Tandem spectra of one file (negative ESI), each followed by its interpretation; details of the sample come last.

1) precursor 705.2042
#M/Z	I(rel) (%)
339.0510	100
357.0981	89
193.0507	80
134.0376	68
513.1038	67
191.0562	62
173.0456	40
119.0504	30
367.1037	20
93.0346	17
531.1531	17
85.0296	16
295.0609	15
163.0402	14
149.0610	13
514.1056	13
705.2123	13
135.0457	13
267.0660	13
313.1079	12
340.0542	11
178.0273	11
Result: Likely formula C33H38O17 ([M-H]-, ion C33H37O17-). CE 27.5.
Peak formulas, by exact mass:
- 85.0296 = C4H5O2-
- 93.0346 = C6H5O-
- 119.0504 = C8H7O-
- 134.0376 = C8H6O2-•
- 135.0457 = C8H7O2-
- 149.0610 = C9H9O2-
- 163.0402 = C9H7O3-
- 173.0456 = C7H9O5-
- 178.0273 = C9H6O4-•
- 191.0562 = C7H11O6-
- 193.0507 = C10H9O4-
- 267.0660 = C16H11O4-
- 295.0609 = C17H11O5-
- 313.1079 = C18H17O5-
- 339.0510 = C18H11O7-
- 357.0981 = C19H17O7-
- 367.1037 = C17H19O9-
- 513.1038 = C25H21O12-
- 531.1531 = C26H27O12-
- 705.2123 = C33H37O17- (precursor)

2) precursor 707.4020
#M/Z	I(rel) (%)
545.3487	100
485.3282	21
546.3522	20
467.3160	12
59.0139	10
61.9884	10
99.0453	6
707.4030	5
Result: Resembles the [M-H]- spectrum of Rosamultin (CC1CCC2(C(=O)OC3OC(CO)C(O)C(O)C3O)CCC3(C)C(=CCC4C5(C)CC(O)C(O)C(C)(C)C5CCC43C)C2C1(C)O, m/z 649.3957); the precursor differs by +C2H2O2. Formula C38H60O12, [M-H]-. Treat the relationship as a lead only. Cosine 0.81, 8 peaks. CE 27.5.
Peak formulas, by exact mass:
- 59.0139 = C2H3O2-
- 467.3160 = C30H43O4-
- 485.3282 = C30H45O5-
- 545.3487 = C32H49O7-
- 707.4030 = C38H59O12- (precursor)

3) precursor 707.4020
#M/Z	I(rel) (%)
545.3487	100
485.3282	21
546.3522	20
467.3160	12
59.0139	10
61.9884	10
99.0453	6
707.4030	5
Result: Level 3: related to the [M-H]- ion of Rosamultin, CC1CCC2(C(=O)OC3OC(CO)C(O)C(O)C3O)CCC3(C)C(=CCC4C5(C)CC(O)C(O)C(C)(C)C5CCC43C)C2C1(C)O, with +C2H2O2 (+58.0055 Da). Likely C38H60O12, observed as [M-H]-. The link is tentative. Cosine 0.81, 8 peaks. CE 27.5.
Peak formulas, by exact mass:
- 59.0139 = C2H3O2-
- 467.3160 = C30H43O4-
- 485.3282 = C30H45O5-
- 545.3487 = C32H49O7-
- 707.4030 = C38H59O12- (precursor)

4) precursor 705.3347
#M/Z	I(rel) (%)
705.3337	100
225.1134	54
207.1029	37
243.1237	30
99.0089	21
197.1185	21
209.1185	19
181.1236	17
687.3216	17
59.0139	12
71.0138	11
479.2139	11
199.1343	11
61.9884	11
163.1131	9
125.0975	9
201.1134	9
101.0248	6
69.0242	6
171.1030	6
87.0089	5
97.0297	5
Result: Ion formula C33H53O16-; adduct and structure open. CE 27.5.
Peak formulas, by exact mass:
- 59.0139 = C2H3O2-
- 71.0138 = C3H3O2-
- 87.0089 = C3H3O3-
- 97.0297 = C5H5O2-
- 99.0089 = C4H3O3-
- 101.0248 = C4H5O3-
- 125.0975 = C8H13O-
- 163.1131 = C11H15O-
- 171.1030 = C9H15O3-
- 181.1236 = C11H17O2-
- 197.1185 = C11H17O3-
- 199.1343 = C11H19O3-
- 201.1134 = C10H17O4-
- 207.1029 = C12H15O3-
- 209.1185 = C12H17O3-
- 225.1134 = C12H17O4-
- 243.1237 = C12H19O5-
- 479.2139 = C21H35O12-
- 705.3337 = C33H53O16- (precursor)

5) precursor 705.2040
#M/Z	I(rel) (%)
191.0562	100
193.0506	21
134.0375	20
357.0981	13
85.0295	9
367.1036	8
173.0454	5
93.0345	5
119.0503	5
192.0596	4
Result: Ion formula probably C33H37O17-. CE 27.5.
Peak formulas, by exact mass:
- 85.0295 = C4H5O2-
- 93.0345 = C6H5O-
- 119.0503 = C8H7O-
- 134.0375 = C8H6O2-•
- 173.0454 = C7H9O5-
- 191.0562 = C7H11O6-
- 193.0506 = C10H9O4-
- 357.0981 = C19H17O7-
- 367.1036 = C17H19O9-

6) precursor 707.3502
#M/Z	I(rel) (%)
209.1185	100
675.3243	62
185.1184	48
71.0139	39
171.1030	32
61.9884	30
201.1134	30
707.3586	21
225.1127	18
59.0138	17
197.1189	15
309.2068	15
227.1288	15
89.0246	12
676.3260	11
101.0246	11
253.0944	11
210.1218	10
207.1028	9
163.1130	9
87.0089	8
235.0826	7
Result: Ion formula C33H55O16-; adduct and structure open. CE 27.5.
Peak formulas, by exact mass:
- 59.0138 = C2H3O2-
- 71.0139 = C3H3O2-
- 87.0089 = C3H3O3-
- 89.0246 = C3H5O3-
- 101.0246 = C4H5O3-
- 163.1130 = C11H15O-
- 171.1030 = C9H15O3-
- 185.1184 = C10H17O3-
- 197.1189 = C11H17O3-
- 201.1134 = C10H17O4-
- 207.1028 = C12H15O3-
- 209.1185 = C12H17O3-
- 225.1127 = C12H17O4-
- 227.1288 = C12H19O4-
- 235.0826 = C9H15O7-
- 309.2068 = C18H29O4-
- 675.3243 = C32H51O15-
- 707.3586 = C33H55O16- (precursor)

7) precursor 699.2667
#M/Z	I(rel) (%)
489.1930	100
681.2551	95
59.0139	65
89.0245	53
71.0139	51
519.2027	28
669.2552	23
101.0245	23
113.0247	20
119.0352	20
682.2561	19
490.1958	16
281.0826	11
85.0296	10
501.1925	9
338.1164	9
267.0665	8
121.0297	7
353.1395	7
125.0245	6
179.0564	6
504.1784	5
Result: Likely formula C36H44O14 ([M-H]-, ion C36H43O14-). CE 27.5.
Peak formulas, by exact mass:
- 59.0139 = C2H3O2-
- 71.0139 = C3H3O2-
- 85.0296 = C4H5O2-
- 89.0245 = C3H5O3-
- 101.0245 = C4H5O3-
- 113.0247 = C5H5O3-
- 119.0352 = C4H7O4-
- 121.0297 = C7H5O2-
- 125.0245 = C6H5O3-
- 179.0564 = C6H11O6-
- 267.0665 = C16H11O4-
- 281.0826 = C17H13O4-
- 353.1395 = C21H21O5-
- 489.1930 = C29H29O7-
- 501.1925 = C30H29O7-
- 519.2027 = C30H31O8-
- 669.2552 = C35H41O13-
- 681.2551 = C36H41O13-

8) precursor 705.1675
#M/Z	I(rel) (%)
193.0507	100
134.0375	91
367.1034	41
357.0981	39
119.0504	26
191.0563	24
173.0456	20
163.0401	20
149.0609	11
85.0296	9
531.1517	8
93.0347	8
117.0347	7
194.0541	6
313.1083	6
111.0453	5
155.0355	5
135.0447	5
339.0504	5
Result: Likely formula C32H34O18 ([M-H]-, ion C32H33O18-). Class: Organooxygen compounds. CE 27.5.
Peak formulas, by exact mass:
- 85.0296 = C4H5O2-
- 93.0347 = C6H5O-
- 111.0453 = C6H7O2-
- 117.0347 = C8H5O-
- 119.0504 = C8H7O-
- 134.0375 = C8H6O2-•
- 135.0447 = C8H7O2-
- 149.0609 = C9H9O2-
- 155.0355 = C7H7O4-
- 163.0401 = C9H7O3-
- 173.0456 = C7H9O5-
- 191.0563 = C7H11O6-
- 193.0507 = C10H9O4-
- 313.1083 = C18H17O5-
- 357.0981 = C19H17O7-
- 367.1034 = C17H19O9-
- 531.1517 = C26H27O12-

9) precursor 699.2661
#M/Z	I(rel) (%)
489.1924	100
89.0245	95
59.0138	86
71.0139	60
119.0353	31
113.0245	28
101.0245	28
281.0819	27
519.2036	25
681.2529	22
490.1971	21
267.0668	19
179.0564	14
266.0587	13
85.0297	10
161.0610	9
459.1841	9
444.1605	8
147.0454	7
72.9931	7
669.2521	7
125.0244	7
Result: Likely formula C36H44O14 ([M-H]-, ion C36H43O14-). CE 27.5.
Peak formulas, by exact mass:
- 59.0138 = C2H3O2-
- 71.0139 = C3H3O2-
- 72.9931 = C2HO3-
- 85.0297 = C4H5O2-
- 89.0245 = C3H5O3-
- 101.0245 = C4H5O3-
- 113.0245 = C5H5O3-
- 119.0353 = C4H7O4-
- 125.0244 = C6H5O3-
- 147.0454 = C9H7O2-
- 161.0610 = C10H9O2-
- 179.0564 = C6H11O6-
- 266.0587 = C16H10O4-•
- 267.0668 = C16H11O4-
- 281.0819 = C17H13O4-
- 489.1924 = C29H29O7-
- 519.2036 = C30H31O8-

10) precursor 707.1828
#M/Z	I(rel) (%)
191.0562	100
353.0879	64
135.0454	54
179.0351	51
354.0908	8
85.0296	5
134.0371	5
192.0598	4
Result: Ion formula C32H35O18-; adduct and structure open. Class: Organooxygen compounds. CE 27.5.
Peak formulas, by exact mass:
- 85.0296 = C4H5O2-
- 135.0454 = C8H7O2-
- 179.0351 = C9H7O4-
- 191.0562 = C7H11O6-
- 353.0879 = C16H17O9-

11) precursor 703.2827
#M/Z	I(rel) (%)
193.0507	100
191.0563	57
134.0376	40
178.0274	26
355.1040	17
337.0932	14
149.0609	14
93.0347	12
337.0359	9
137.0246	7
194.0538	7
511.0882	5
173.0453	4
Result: Precursor ion composition C32H47O17-; no structure assigned. CE 27.5.
Peak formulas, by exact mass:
- 93.0347 = C6H5O-
- 134.0376 = C8H6O2-•
- 137.0246 = C7H5O3-
- 149.0609 = C9H9O2-
- 173.0453 = C7H9O5-
- 178.0274 = C9H6O4-•
- 191.0563 = C7H11O6-
- 193.0507 = C10H9O4-
- 337.0932 = C16H17O8-
- 355.1040 = C16H19O9-

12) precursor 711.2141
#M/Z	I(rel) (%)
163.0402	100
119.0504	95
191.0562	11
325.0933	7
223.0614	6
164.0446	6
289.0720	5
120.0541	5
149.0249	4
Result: Ion formula C32H39O18-; adduct and structure open. CE 27.5.
Peak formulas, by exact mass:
- 119.0504 = C8H7O-
- 149.0249 = C8H5O3-
- 163.0402 = C9H7O3-
- 191.0562 = C7H11O6-
- 223.0614 = C11H11O5-
- 289.0720 = C15H13O6-
- 325.0933 = C15H17O8-

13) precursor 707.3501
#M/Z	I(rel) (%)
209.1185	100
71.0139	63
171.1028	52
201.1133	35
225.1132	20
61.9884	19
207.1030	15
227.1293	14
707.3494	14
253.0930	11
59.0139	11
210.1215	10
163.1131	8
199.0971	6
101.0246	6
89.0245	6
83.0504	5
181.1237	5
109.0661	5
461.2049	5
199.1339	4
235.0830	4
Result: Ion formula C33H55O16-; adduct and structure open. CE 27.5.
Peak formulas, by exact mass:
- 59.0139 = C2H3O2-
- 71.0139 = C3H3O2-
- 83.0504 = C5H7O-
- 89.0245 = C3H5O3-
- 101.0246 = C4H5O3-
- 109.0661 = C7H9O-
- 163.1131 = C11H15O-
- 171.1028 = C9H15O3-
- 181.1237 = C11H17O2-
- 199.0971 = C10H15O4-
- 199.1339 = C11H19O3-
- 201.1133 = C10H17O4-
- 207.1030 = C12H15O3-
- 209.1185 = C12H17O3-
- 225.1132 = C12H17O4-
- 227.1293 = C12H19O4-
- 235.0830 = C9H15O7-
- 253.0930 = C9H17O8-
- 461.2049 = C21H33O11-
- 707.3494 = C33H55O16- (precursor)

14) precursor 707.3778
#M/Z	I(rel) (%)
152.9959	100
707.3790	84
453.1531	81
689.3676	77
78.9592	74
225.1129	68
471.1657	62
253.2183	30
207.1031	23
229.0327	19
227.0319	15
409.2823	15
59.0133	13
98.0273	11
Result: Ion formula C34H60O13P-; adduct and structure open. Class: Glycerophospholipids. CE 27.5.
Peak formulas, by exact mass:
- 59.0133 = C2H3O2-
- 78.9592 = O3P-
- 152.9959 = C3H6O5P-
- 207.1031 = C12H15O3-
- 225.1129 = C12H17O4-
- 253.2183 = C16H29O2-
- 409.2823 = C20H41O8-
- 453.1531 = C18H30O11P-
- 471.1657 = C18H32O12P-
- 689.3676 = C34H58O12P-
- 707.3790 = C34H60O13P- (precursor)

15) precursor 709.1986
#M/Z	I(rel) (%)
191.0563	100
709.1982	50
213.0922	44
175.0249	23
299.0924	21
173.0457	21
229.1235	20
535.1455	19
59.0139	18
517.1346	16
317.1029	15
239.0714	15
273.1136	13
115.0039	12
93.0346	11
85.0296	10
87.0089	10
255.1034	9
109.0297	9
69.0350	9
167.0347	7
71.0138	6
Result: Likely formula C32H38O18 ([M-H]-, ion C32H37O18-). CE 27.5.
Peak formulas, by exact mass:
- 59.0139 = C2H3O2-
- 69.0350 = C4H5O-
- 71.0138 = C3H3O2-
- 85.0296 = C4H5O2-
- 87.0089 = C3H3O3-
- 93.0346 = C6H5O-
- 109.0297 = C6H5O2-
- 115.0039 = C4H3O4-
- 167.0347 = C8H7O4-
- 173.0457 = C7H9O5-
- 175.0249 = C6H7O6-
- 191.0563 = C7H11O6-
- 213.0922 = C14H13O2-
- 229.1235 = C15H17O2-
- 239.0714 = C15H11O3-
- 255.1034 = C16H15O3-
- 273.1136 = C16H17O4-
- 299.0924 = C17H15O5-
- 317.1029 = C17H17O6-
- 517.1346 = C25H25O12-
- 535.1455 = C25H27O13-
- 709.1982 = C32H37O18- (precursor)

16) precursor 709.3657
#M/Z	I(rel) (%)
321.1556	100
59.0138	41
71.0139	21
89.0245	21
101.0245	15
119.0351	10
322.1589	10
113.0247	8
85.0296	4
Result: Ion formula probably C33H57O16-. CE 27.5.
Peak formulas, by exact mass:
- 59.0138 = C2H3O2-
- 71.0139 = C3H3O2-
- 85.0296 = C4H5O2-
- 89.0245 = C3H5O3-
- 101.0245 = C4H5O3-
- 113.0247 = C5H5O3-
- 119.0351 = C4H7O4-
- 321.1556 = C14H25O8-

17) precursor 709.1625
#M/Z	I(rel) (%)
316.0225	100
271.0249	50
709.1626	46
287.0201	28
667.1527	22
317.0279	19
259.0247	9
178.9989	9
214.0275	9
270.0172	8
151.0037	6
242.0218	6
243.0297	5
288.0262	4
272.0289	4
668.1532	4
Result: Likely formula C31H34O19 ([M-H]-, ion C31H33O19-). Class: Flavonoids. CE 27.5.
Peak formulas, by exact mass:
- 243.0297 = C13H7O5-
- 259.0247 = C13H7O6-
- 316.0225 = C15H8O8-•
- 667.1527 = C29H31O18-
- 709.1626 = C31H33O19- (precursor)

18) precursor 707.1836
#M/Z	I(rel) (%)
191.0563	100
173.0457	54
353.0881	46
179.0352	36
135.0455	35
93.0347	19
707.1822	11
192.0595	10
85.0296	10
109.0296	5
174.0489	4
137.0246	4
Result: Ion formula C32H35O18-; adduct and structure open. Class: Organooxygen compounds. CE 27.5.
Peak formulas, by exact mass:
- 85.0296 = C4H5O2-
- 93.0347 = C6H5O-
- 109.0296 = C6H5O2-
- 135.0455 = C8H7O2-
- 137.0246 = C7H5O3-
- 173.0457 = C7H9O5-
- 179.0352 = C9H7O4-
- 191.0563 = C7H11O6-
- 353.0881 = C16H17O9-
- 707.1822 = C32H35O18- (precursor)

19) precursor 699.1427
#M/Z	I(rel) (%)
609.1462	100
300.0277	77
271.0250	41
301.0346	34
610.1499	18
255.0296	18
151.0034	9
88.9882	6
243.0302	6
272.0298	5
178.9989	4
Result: Likely formula C28H30O18 ([M+HCOO]-, ion C29H31O20-). Class: Flavonoids. CE 27.5.
Peak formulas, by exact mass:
- 88.9882 = C2HO4-
- 243.0302 = C13H7O5-
- 300.0277 = C15H8O7-•
- 609.1462 = C27H29O16-

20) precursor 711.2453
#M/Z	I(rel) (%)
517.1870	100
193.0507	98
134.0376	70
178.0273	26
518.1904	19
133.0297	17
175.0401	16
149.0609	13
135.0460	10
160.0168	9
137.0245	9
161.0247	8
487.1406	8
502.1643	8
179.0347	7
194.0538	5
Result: Ion formula C40H39O12-; adduct and structure open. Class: 2-arylbenzofuran flavonoids. CE 27.5.
Peak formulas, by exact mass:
- 133.0297 = C8H5O2-
- 134.0376 = C8H6O2-•
- 135.0460 = C8H7O2-
- 137.0245 = C7H5O3-
- 149.0609 = C9H9O2-
- 161.0247 = C9H5O3-
- 175.0401 = C10H7O3-
- 178.0273 = C9H6O4-•
- 179.0347 = C9H7O4-
- 193.0507 = C10H9O4-
- 487.1406 = C28H23O8-
- 517.1870 = C30H29O8-

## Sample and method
Species named by the depositors: Schisandra chinensis
Instrument: Q Exactive
Study: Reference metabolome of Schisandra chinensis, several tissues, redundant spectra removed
